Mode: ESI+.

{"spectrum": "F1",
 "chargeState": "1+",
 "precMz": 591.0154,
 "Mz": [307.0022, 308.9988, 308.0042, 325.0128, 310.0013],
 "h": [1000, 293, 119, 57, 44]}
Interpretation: The ion is C20H18Cl2N8NaO4S2+. Estimated probability 0.97. Eluted at 215 s.

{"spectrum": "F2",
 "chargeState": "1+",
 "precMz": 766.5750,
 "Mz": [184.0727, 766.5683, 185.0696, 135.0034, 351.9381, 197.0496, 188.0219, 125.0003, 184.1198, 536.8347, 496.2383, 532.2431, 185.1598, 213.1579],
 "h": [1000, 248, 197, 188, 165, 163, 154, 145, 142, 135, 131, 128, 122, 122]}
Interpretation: Level 3: PC O-36:5 | C44H80NO7P | [M+H]+. Eluted at 409 s.
Peak assignments: m/z 766.5683 C44H81NO7P+ (precursor); m/z 188.0219 C7H9O4P+•; m/z 125.0003 C2H6O4P+

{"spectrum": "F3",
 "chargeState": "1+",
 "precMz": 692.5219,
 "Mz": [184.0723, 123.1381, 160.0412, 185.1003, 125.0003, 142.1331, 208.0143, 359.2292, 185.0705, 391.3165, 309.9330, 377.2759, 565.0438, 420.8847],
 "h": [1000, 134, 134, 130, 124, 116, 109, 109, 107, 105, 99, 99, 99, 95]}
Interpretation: Lipid: PC 29:0 (C37H74NO8P, [M+H]+). Eluted at 525 s.
Peak assignments: m/z 208.0143 C9H7NO3P+; m/z 125.0003 C2H6O4P+

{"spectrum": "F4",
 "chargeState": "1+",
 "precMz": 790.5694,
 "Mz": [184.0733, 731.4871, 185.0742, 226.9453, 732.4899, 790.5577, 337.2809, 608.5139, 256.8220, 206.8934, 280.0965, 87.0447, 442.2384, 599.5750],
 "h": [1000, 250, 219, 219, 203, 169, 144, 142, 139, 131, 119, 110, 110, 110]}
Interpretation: ether phosphatidylcholine; PC O-38:7; C46H80NO7P; [M+H]+. Eluted at 651 s.
Peak assignments: m/z 599.5750 C41H75O2+ (loss of C5H6NO5P); m/z 280.0965 C17H14NO3+; m/z 87.0447 C4H7O2+

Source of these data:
Instrument: maXis
Preparation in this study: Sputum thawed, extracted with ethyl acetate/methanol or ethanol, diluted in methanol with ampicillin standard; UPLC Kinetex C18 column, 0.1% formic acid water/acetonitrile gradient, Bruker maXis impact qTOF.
Run type: pooled QC
Method: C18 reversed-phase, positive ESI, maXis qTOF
Dataset: Cross Sectional CF Sputum Samples
